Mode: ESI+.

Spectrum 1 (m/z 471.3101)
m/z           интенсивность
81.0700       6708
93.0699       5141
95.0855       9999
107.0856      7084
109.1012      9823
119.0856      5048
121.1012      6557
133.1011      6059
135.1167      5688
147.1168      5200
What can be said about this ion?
Best ion formula, uncertain: C29H43O5+. Observed at 5.1 min.
Peaks:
- m/z 81.0700 C6H9+
- m/z 93.0699 C7H9+
- m/z 95.0855 C7H11+
- m/z 107.0856 C8H11+
- m/z 109.1012 C8H13+
- m/z 119.0856 C9H11+

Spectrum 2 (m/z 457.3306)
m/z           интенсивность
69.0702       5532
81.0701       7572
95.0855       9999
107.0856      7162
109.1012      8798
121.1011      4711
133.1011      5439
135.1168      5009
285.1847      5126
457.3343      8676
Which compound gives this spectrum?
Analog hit: Ergosterol peroxide | CC(C)C(C)C=CC(C)C1CCC2C1(C)CCC1C23C=CC2(CC(O)CCC12C)OO3 | [M+H]+ | delta +27.9949 | +CO. So [M+H]+ of C29H44O4. The scaffold is a hypothesis. Observed at 5.1 min.
Peaks:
- m/z 69.0702 C5H9+
- m/z 81.0701 C6H9+
- m/z 95.0855 C7H11+
- m/z 107.0856 C8H11+
- m/z 109.1012 C8H13+
- m/z 457.3343 precursor

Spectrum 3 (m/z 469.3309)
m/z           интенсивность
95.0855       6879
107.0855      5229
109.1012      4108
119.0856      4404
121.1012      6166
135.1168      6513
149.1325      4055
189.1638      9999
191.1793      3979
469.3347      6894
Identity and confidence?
C30H44O4, [M+H]+: CC1(C(=O)O)CCC2(C)CCC3(C)C(=C2C1)CC(=O)C1C2(C)CCC(=O)C(C)(C)C2CCC13C or an isomer (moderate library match). Observed at 5.1 min.
Peaks:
- m/z 95.0855 C7H11+
- m/z 107.0855 C8H11+
- m/z 109.1012 C8H13+
- m/z 119.0856 C9H11+
- m/z 189.1638 C14H21+
- m/z 469.3347 precursor

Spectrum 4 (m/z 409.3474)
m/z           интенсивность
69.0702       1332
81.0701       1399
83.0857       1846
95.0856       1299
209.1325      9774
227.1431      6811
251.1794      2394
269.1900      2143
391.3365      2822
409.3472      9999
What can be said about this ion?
Ion formula C29H45O+; adduct and structure open. Class: Steroids and steroid derivatives. Observed at 5.1 min.
Peaks:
- m/z 69.0702 C5H9+
- m/z 81.0701 C6H9+
- m/z 83.0857 C6H11+
- m/z 95.0856 C7H11+
- m/z 209.1325 C16H17+
- m/z 227.1431 C16H19O+
- m/z 251.1794 C19H23+
- m/z 269.1900 C19H25O+
- m/z 391.3365 C29H43+ loss of H2O
- m/z 409.3472 precursor

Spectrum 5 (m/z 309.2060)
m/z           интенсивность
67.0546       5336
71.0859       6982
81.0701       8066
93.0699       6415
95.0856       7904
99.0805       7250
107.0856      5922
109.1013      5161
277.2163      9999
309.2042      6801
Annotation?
Unassigned. Observed at 5.1 min.

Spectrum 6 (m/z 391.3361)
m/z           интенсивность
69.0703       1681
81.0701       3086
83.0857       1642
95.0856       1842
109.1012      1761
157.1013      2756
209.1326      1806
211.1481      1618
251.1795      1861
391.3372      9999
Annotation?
Best ion formula, uncertain: C29H43+. Observed at 5.1 min.
Peaks:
- m/z 69.0703 C5H9+
- m/z 81.0701 C6H9+
- m/z 83.0857 C6H11+
- m/z 95.0856 C7H11+
- m/z 109.1012 C8H13+
- m/z 157.1013 C12H13+
- m/z 209.1326 C16H17+
- m/z 211.1481 C16H19+
- m/z 251.1795 C19H23+
- m/z 391.3372 precursor

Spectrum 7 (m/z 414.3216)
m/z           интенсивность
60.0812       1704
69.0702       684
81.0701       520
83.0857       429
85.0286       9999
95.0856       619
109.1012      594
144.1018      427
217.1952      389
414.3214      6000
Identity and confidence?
Level 3: CAR 16:1;O | C23H43NO5 | [M+H]+. Observed at 5.2 min.
Peaks:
- m/z 60.0812 C3H10N+
- m/z 69.0702 C5H9+
- m/z 81.0701 C6H9+
- m/z 83.0857 C6H11+
- m/z 85.0286 C4H5O2+
- m/z 95.0856 C7H11+
- m/z 109.1012 C8H13+
- m/z 144.1018 C7H14NO2+
- m/z 414.3214 precursor

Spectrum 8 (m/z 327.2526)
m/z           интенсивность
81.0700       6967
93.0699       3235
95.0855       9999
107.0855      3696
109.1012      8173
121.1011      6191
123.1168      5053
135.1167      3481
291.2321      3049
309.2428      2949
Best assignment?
C19H35O4+; most likely C19H34O4 as [M+H]+. No structure assigned. Observed at 5.2 min.
Peaks:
- m/z 81.0700 C6H9+
- m/z 93.0699 C7H9+
- m/z 95.0855 C7H11+
- m/z 107.0855 C8H11+
- m/z 109.1012 C8H13+
- m/z 291.2321 C19H31O2+ loss of 2 H2O
- m/z 309.2428 C19H33O3+ loss of H2O

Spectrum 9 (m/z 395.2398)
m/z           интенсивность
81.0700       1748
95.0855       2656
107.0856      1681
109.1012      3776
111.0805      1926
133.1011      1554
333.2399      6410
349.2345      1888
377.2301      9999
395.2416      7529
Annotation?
C20H36NaO6+; most likely C20H36O6 as [M+Na]+. No structure assigned. Observed at 5.2 min.
Peaks:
- m/z 81.0700 C6H9+
- m/z 95.0855 C7H11+
- m/z 107.0856 C8H11+
- m/z 109.1012 C8H13+
- m/z 111.0805 C7H11O+
- m/z 333.2399 C19H34NaO3+ loss of CH2O3
- m/z 349.2345 C19H34NaO4+ loss of CH2O2
- m/z 377.2301 C20H34NaO5+ loss of H2O
- m/z 395.2416 precursor

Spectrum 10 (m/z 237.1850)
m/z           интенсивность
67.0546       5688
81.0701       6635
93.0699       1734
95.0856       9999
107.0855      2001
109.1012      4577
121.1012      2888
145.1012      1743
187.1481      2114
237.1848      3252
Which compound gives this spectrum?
Ion formula C15H25O2+; adduct and structure open. Observed at 5.2 min.
Peaks:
- m/z 67.0546 C5H7+
- m/z 81.0701 C6H9+
- m/z 93.0699 C7H9+
- m/z 95.0856 C7H11+
- m/z 107.0855 C8H11+
- m/z 109.1012 C8H13+
- m/z 187.1481 C14H19+ loss of CH6O2
- m/z 237.1848 precursor

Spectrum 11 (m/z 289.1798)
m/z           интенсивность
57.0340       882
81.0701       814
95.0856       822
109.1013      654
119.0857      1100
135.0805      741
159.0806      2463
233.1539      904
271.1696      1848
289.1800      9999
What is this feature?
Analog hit: FA 18:2;O3 | [M+H-2H2O]+ | delta -4.0313 | -H4. That gives C18H25O3+. The link is tentative. Observed at 5.2 min.
Peaks:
- m/z 81.0701 C6H9+
- m/z 95.0856 C7H11+
- m/z 109.1013 C8H13+
- m/z 119.0857 C9H11+
- m/z 135.0805 C9H11O+
- m/z 159.0806 C11H11O+
- m/z 271.1696 C18H23O2+ loss of H2O
- m/z 289.1800 precursor

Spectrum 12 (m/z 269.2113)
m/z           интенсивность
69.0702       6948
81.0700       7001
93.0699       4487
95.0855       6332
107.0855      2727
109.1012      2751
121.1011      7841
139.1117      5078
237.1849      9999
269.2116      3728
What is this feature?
Ion formula C16H29O3+; adduct and structure open. Observed at 5.2 min.
Peaks:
- m/z 69.0702 C5H9+
- m/z 81.0700 C6H9+
- m/z 93.0699 C7H9+
- m/z 95.0855 C7H11+
- m/z 107.0855 C8H11+
- m/z 109.1012 C8H13+
- m/z 139.1117 C9H15O+
- m/z 237.1849 C15H25O2+ loss of CH4O
- m/z 269.2116 precursor

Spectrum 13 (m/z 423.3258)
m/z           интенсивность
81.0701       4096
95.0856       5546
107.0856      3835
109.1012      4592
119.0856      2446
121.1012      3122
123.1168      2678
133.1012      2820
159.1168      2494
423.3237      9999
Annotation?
Ion formula C29H43O2+; adduct and structure open. Observed at 5.2 min.
Peaks:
- m/z 81.0701 C6H9+
- m/z 95.0856 C7H11+
- m/z 107.0856 C8H11+
- m/z 109.1012 C8H13+
- m/z 119.0856 C9H11+
- m/z 423.3237 precursor

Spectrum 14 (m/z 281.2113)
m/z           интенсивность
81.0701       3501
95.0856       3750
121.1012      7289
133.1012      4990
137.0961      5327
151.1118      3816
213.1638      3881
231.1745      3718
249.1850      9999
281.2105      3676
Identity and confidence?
Ion formula C17H29O3+; adduct and structure open. Observed at 5.3 min.
Peaks:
- m/z 81.0701 C6H9+
- m/z 95.0856 C7H11+
- m/z 137.0961 C9H13O+
- m/z 151.1118 C10H15O+
- m/z 213.1638 C16H21+ loss of CH8O3
- m/z 231.1745 C16H23O+ loss of CH6O2
- m/z 249.1850 C16H25O2+ loss of CH4O
- m/z 281.2105 precursor

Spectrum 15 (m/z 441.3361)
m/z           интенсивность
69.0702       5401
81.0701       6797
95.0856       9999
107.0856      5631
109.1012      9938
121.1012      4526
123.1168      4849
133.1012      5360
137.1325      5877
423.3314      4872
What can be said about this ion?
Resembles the [M+H-H2O]+ spectrum of enoxolone (CC1(C(=O)O)CCC2(C)CCC3(C)C(=CC(=O)C4C5(C)CCC(O)C(C)(C)C5CCC43C)C2C1, m/z 453.3363); the precursor differs by -C. Ion formula C29H45O3+. The formula is firmer than the structure. Observed at 5.3 min.
Peaks:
- m/z 69.0702 C5H9+
- m/z 81.0701 C6H9+
- m/z 95.0856 C7H11+
- m/z 107.0856 C8H11+
- m/z 109.1012 C8H13+
- m/z 137.1325 C10H17+

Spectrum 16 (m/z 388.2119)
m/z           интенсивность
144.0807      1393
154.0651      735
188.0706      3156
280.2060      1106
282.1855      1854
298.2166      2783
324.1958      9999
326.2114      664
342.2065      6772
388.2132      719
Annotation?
C22H30NO5+; most likely C22H29NO5 as [M+H]+. No structure assigned. Observed at 5.3 min.
Peaks:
- m/z 144.0807 C10H10N+
- m/z 154.0651 C11H8N+
- m/z 188.0706 C11H10NO2+
- m/z 280.2060 C20H26N+
- m/z 282.1855 C19H24NO+
- m/z 298.2166 C20H28NO+ loss of C2H2O4
- m/z 324.1958 C21H26NO2+ loss of CH2O2 + H2O
- m/z 326.2114 C21H28NO2+ loss of CH2O3
- m/z 342.2065 C21H28NO3+ loss of CH2O2
- m/z 388.2132 precursor

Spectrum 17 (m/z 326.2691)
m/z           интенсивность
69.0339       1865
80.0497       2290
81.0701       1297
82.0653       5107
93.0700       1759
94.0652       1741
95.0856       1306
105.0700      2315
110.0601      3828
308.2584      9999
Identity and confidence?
Ion formula C19H36NO3+; adduct and structure open. Observed at 5.3 min.
Peaks:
- m/z 69.0339 C4H5O+
- m/z 80.0497 C5H6N+
- m/z 81.0701 C6H9+
- m/z 82.0653 C5H8N+
- m/z 93.0700 C7H9+
- m/z 94.0652 C6H8N+
- m/z 95.0856 C7H11+
- m/z 105.0700 C8H9+
- m/z 110.0601 C6H8NO+
- m/z 308.2584 C19H34NO2+ loss of H2O

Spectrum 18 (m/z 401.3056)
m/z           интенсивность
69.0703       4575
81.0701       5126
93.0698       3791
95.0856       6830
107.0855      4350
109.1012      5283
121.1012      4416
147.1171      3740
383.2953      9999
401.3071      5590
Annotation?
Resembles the [M+H]+ spectrum of Ergosterol peroxide (CC(C)C(C)C=CC(C)C1CCC2C1(C)CCC1C23C=CC2(CC(O)CCC12C)OO3, m/z 429.3363); the precursor differs by -C2H4. Formula C26H40O3, [M+H]+. Treat the relationship as a lead only. Observed at 5.3 min.
Peaks:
- m/z 69.0703 C5H9+
- m/z 81.0701 C6H9+
- m/z 93.0698 C7H9+
- m/z 95.0856 C7H11+
- m/z 107.0855 C8H11+
- m/z 109.1012 C8H13+
- m/z 383.2953 C26H39O2+ loss of H2O
- m/z 401.3071 precursor

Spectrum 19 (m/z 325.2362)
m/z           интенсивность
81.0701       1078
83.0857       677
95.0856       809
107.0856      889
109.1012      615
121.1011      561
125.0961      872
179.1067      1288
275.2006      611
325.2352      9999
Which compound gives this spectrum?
Unassigned. Observed at 5.4 min.

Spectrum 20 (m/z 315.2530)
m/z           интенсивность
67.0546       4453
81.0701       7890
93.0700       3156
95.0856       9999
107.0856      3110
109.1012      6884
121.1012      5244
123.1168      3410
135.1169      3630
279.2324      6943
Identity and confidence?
C18H35O4+; most likely C18H34O4 as [M+H]+. No structure assigned. Observed at 5.4 min.
Peaks:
- m/z 67.0546 C5H7+
- m/z 81.0701 C6H9+
- m/z 93.0700 C7H9+
- m/z 95.0856 C7H11+
- m/z 107.0856 C8H11+
- m/z 109.1012 C8H13+
- m/z 279.2324 C18H31O2+ loss of 2 H2O
Possible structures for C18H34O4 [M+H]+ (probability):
- 18-hydroxy-(9,10)-epoxy-octadecanoate, O=C(O)CCCCCCCC1OC1CCCCCCCCO, p=10%
- something else, p=90%

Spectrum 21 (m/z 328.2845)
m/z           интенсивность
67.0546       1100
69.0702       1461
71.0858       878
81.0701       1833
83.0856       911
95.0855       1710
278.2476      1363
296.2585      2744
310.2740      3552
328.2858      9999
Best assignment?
Ion formula C19H38NO3+; adduct and structure open. Observed at 5.4 min.
Peaks:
- m/z 67.0546 C5H7+
- m/z 69.0702 C5H9+
- m/z 71.0858 C5H11+
- m/z 81.0701 C6H9+
- m/z 83.0856 C6H11+
- m/z 95.0855 C7H11+
- m/z 278.2476 C18H32NO+ loss of CH6O2
- m/z 296.2585 C18H34NO2+ loss of CH4O
- m/z 310.2740 C19H36NO2+ loss of H2O
- m/z 328.2858 precursor
Possible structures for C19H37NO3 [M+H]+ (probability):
- methyl 12-(5-hydroxy-6-methylpiperidin-2-yl)dodecanoate, COC(=O)CCCCCCCCCCCC1CCC(O)C(C)N1, p=8%
- CCCCCCC(O)CC1NC1CCCCCCCC(=O)OC, p=3%
- something else, p=89%

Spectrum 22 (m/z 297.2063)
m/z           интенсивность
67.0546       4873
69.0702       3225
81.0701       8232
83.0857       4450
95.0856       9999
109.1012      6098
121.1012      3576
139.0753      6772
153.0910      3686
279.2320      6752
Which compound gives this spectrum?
Ion formula C17H29O4+; adduct and structure open. Observed at 5.4 min.
Peaks:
- m/z 67.0546 C5H7+
- m/z 69.0702 C5H9+
- m/z 81.0701 C6H9+
- m/z 83.0857 C6H11+
- m/z 95.0856 C7H11+
- m/z 109.1012 C8H13+
- m/z 139.0753 C8H11O2+
- m/z 153.0910 C9H13O2+

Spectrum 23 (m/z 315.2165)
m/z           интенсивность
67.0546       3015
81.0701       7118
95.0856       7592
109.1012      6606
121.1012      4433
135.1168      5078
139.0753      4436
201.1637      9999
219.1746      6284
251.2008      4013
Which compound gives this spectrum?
C17H31O5+; most likely C17H30O5 as [M+H]+. No structure assigned. Observed at 5.4 min.
Peaks:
- m/z 67.0546 C5H7+
- m/z 81.0701 C6H9+
- m/z 95.0856 C7H11+
- m/z 109.1012 C8H13+
- m/z 139.0753 C8H11O2+
- m/z 201.1637 C15H21+
- m/z 219.1746 C15H23O+ loss of C2H8O4
- m/z 251.2008 C16H27O2+ loss of CH2O2 + H2O

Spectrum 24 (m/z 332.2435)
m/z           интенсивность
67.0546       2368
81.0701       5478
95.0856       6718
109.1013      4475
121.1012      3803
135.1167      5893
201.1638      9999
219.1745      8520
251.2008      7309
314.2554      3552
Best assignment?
C17H34NO5+; most likely C17H30O5 as [M+NH4]+. No structure assigned. Observed at 5.4 min.
Peaks:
- m/z 67.0546 C5H7+
- m/z 81.0701 C6H9+
- m/z 95.0856 C7H11+
- m/z 109.1013 C8H13+
- m/z 201.1638 C15H21+
- m/z 219.1745 C15H23O+
- m/z 251.2008 C16H27O2+ loss of CH7NO3

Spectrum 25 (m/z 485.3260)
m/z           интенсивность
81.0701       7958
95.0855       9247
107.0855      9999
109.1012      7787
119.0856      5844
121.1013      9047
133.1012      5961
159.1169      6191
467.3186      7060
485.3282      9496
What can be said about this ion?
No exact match. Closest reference: enoxolone, CC1(C(=O)O)CCC2(C)CCC3(C)C(=CC(=O)C4C5(C)CCC(O)C(C)(C)C5CCC43C)C2C1 ([M+H-H2O]+ 453.3363), shifted by +31.9898 (+O2). That gives C30H45O5+. Suggests two more oxygens. The formula is firmer than the structure. Observed at 5.5 min.
Peaks:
- m/z 81.0701 C6H9+
- m/z 95.0855 C7H11+
- m/z 107.0855 C8H11+
- m/z 109.1012 C8H13+
- m/z 119.0856 C9H11+
- m/z 485.3282 precursor

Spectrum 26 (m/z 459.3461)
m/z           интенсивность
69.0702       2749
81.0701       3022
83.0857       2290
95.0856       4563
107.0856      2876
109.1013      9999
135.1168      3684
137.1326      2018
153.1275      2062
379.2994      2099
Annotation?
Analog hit: Ergosterol peroxide | CC(C)C(C)C=CC(C)C1CCC2C1(C)CCC1C23C=CC2(CC(O)CCC12C)OO3 | [M+H]+ | delta +30.0106 | +CH2O. That gives C29H46O4 ([M+H]+). Treat the relationship as a lead only. Observed at 5.5 min.
Peaks:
- m/z 69.0702 C5H9+
- m/z 81.0701 C6H9+
- m/z 83.0857 C6H11+
- m/z 95.0856 C7H11+
- m/z 107.0856 C8H11+
- m/z 109.1013 C8H13+
- m/z 137.1326 C10H17+
- m/z 153.1275 C10H17O+

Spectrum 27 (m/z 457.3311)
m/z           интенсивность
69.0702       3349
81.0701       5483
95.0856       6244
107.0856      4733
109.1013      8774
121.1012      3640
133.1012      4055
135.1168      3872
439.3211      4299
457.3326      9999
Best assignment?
Ion formula C29H45O4+; adduct and structure open. Observed at 5.5 min.
Peaks:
- m/z 69.0702 C5H9+
- m/z 81.0701 C6H9+
- m/z 95.0856 C7H11+
- m/z 107.0856 C8H11+
- m/z 109.1013 C8H13+
- m/z 439.3211 C29H43O3+ loss of H2O
- m/z 457.3326 precursor

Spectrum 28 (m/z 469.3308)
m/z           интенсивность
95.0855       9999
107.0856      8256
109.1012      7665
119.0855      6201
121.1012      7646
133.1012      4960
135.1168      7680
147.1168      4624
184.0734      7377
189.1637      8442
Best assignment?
Level 3: C30H44O4 | [M+H]+ | CC1(C(=O)O)CCC2(C)CCC3(C)C(=C2C1)CC(=O)C1C2(C)CCC(=O)C(C)(C)C2CCC13C or isomer. Observed at 5.5 min.
Peaks:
- m/z 95.0855 C7H11+
- m/z 107.0856 C8H11+
- m/z 109.1012 C8H13+
- m/z 119.0855 C9H11+
- m/z 189.1637 C14H21+

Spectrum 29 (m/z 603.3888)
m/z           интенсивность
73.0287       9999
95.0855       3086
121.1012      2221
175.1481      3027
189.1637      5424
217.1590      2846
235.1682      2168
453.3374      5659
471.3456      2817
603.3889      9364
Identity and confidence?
C35H55O8+; most likely C35H54O8 as [M+H]+. No structure assigned. Observed at 5.5 min.
Peaks:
- m/z 73.0287 C3H5O2+
- m/z 95.0855 C7H11+
- m/z 175.1481 C13H19+
- m/z 189.1637 C14H21+
- m/z 217.1590 C15H21O+
- m/z 453.3374 C30H45O3+
- m/z 471.3456 C30H47O4+
- m/z 603.3889 precursor
Possible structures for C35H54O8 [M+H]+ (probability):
- CC1(C(=O)O)CCC2(C)CCC3(C)C(=CC(=O)C4C5(C)CCC(OC6OCC(O)C(O)C6O)C(C)(C)C5CCC43C)C2C1 (in silico), p=10%
- CC1(C)CCC2(C(=O)O)CCC3(C)C(=CC(=O)C4C5(C)CCC(OC6OCC(O)C(O)C6O)C(C)(C)C5CCC43C)C2C1 (in silico), p=3%
- something else, p=87%

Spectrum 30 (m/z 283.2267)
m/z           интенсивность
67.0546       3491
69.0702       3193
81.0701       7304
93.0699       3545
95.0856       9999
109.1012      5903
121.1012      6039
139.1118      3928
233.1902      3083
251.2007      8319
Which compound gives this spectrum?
Ion formula C17H31O3+; adduct and structure open. Observed at 5.6 min.
Peaks:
- m/z 67.0546 C5H7+
- m/z 69.0702 C5H9+
- m/z 81.0701 C6H9+
- m/z 93.0699 C7H9+
- m/z 95.0856 C7H11+
- m/z 109.1012 C8H13+
- m/z 139.1118 C9H15O+
- m/z 233.1902 C16H25O+ loss of CH6O2
- m/z 251.2007 C16H27O2+ loss of CH4O

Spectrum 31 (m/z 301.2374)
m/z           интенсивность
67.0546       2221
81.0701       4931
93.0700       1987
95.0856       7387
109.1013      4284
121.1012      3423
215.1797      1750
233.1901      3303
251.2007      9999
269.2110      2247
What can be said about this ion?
C17H33O4+; most likely C17H32O4 as [M+H]+. No structure assigned. Class: Fatty Acyls. Observed at 5.6 min.
Peaks:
- m/z 67.0546 C5H7+
- m/z 81.0701 C6H9+
- m/z 93.0700 C7H9+
- m/z 95.0856 C7H11+
- m/z 109.1013 C8H13+
- m/z 215.1797 C16H23+ loss of CH10O4
- m/z 233.1901 C16H25O+ loss of CH8O3
- m/z 251.2007 C16H27O2+ loss of CH6O2
- m/z 269.2110 C16H29O3+ loss of CH4O
Possible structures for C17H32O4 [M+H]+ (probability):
- methyl 16-hydroxy-9-oxohexadecanoate, COC(=O)CCCCCCCC(=O)CCCCCCCO, p=49%
- methyl 16-hydroxy-8-oxohexadecanoate, COC(=O)CCCCCCC(=O)CCCCCCCCO, p=5%
- something else, p=46%

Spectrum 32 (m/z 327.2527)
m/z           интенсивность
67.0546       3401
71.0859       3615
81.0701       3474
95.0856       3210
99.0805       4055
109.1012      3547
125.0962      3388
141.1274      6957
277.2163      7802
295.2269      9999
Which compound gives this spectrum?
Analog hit: FA 18:1;O methyl ester | [M+H-H2O]+ | delta +31.9898 | +O2. Ion formula C19H35O4+. Treat the relationship as a lead only. Observed at 5.6 min.
Peaks:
- m/z 67.0546 C5H7+
- m/z 71.0859 C5H11+
- m/z 81.0701 C6H9+
- m/z 95.0856 C7H11+
- m/z 109.1012 C8H13+
- m/z 125.0962 C8H13O+
- m/z 277.2163 C18H29O2+ loss of CH6O2
- m/z 295.2269 C18H31O3+ loss of CH4O

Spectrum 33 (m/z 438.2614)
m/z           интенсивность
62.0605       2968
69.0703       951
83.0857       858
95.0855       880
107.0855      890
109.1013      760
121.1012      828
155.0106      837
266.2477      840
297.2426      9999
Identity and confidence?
Level 3: LPE 15:1 | C20H40NO7P | [M+H]+. Observed at 5.6 min.
Peaks:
- m/z 62.0605 C2H8NO+
- m/z 69.0703 C5H9+
- m/z 83.0857 C6H11+
- m/z 95.0855 C7H11+
- m/z 107.0855 C8H11+
- m/z 109.1013 C8H13+
- m/z 155.0106 C3H8O5P+
- m/z 266.2477 C17H32NO+
- m/z 297.2426 C18H33O3+

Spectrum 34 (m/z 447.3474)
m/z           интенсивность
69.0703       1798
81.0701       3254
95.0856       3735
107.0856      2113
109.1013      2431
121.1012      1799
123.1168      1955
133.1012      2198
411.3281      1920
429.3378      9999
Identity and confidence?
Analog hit: cholestan-6-oxo-3,5-diol (LMST01010126) | CC(C)CCCC(C)C1CCC2C3CC(=O)C4(O)CC(O)CCC4(C)C3CCC12C | [M+H-H2O]+ | delta +46.0055 | +CH2O2. Ion formula C28H47O4+. The link is tentative. Observed at 5.6 min.
Peaks:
- m/z 69.0703 C5H9+
- m/z 81.0701 C6H9+
- m/z 95.0856 C7H11+
- m/z 107.0856 C8H11+
- m/z 109.1013 C8H13+
- m/z 429.3378 C28H45O3+ loss of H2O

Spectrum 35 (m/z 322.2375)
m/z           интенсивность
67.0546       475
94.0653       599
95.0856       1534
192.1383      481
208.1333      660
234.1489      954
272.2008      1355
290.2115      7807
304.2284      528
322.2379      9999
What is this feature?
Ion formula C19H32NO3+; adduct and structure open. Observed at 5.6 min.
Peaks:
- m/z 67.0546 C5H7+
- m/z 94.0653 C6H8N+
- m/z 95.0856 C7H11+
- m/z 192.1383 C12H18NO+
- m/z 208.1333 C12H18NO2+
- m/z 234.1489 C14H20NO2+ loss of C5H12O
- m/z 272.2008 C18H26NO+ loss of CH6O2
- m/z 290.2115 C18H28NO2+ loss of CH4O
- m/z 322.2379 precursor

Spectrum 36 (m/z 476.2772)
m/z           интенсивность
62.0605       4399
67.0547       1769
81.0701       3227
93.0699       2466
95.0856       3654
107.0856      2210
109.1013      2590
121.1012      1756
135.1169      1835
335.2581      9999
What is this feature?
LPE 18:3, C23H42NO7P, [M+H]+; lysophosphatidylethanolamine by its class-specific fragments. Observed at 5.7 min.
Peaks:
- m/z 62.0605 C2H8NO+
- m/z 67.0547 C5H7+
- m/z 81.0701 C6H9+
- m/z 93.0699 C7H9+
- m/z 95.0856 C7H11+
- m/z 107.0856 C8H11+
- m/z 109.1013 C8H13+
- m/z 335.2581 C21H35O3+

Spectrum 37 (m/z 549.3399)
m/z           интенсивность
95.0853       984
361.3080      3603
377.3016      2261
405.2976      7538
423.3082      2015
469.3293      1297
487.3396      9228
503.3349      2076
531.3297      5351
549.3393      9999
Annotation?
C29H50NaO8+; most likely C29H50O8 as [M+Na]+. No structure assigned. Observed at 5.7 min.
Peaks:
- m/z 95.0853 C7H11+
- m/z 361.3080 C22H42NaO2+
- m/z 377.3016 C22H42NaO3+
- m/z 405.2976 C23H42NaO4+
- m/z 423.3082 C23H44NaO5+
- m/z 469.3293 C28H46NaO4+ loss of CH4O4
- m/z 487.3396 C28H48NaO5+ loss of CH2O3
- m/z 503.3349 C28H48NaO6+ loss of CH2O2
- m/z 531.3297 C29H48NaO7+ loss of H2O
- m/z 549.3393 precursor

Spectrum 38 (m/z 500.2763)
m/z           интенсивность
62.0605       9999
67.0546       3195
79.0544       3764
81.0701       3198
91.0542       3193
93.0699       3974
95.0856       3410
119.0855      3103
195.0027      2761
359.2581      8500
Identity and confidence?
LPE 20:5, C25H42NO7P, [M+H]+; lysophosphatidylethanolamine by its class-specific fragments. Observed at 5.7 min.
Peaks:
- m/z 62.0605 C2H8NO+
- m/z 67.0546 C5H7+
- m/z 79.0544 C6H7+
- m/z 81.0701 C6H9+
- m/z 91.0542 C7H7+
- m/z 93.0699 C7H9+
- m/z 95.0856 C7H11+
- m/z 119.0855 C9H11+
- m/z 359.2581 C23H35O3+

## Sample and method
Source given for the study: environmental samples
MS platform: Q Exactive
Method: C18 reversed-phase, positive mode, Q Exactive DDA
Title: Earth Microbiome Project - EMP500 - Metabolomics v2 - Q-Exactive
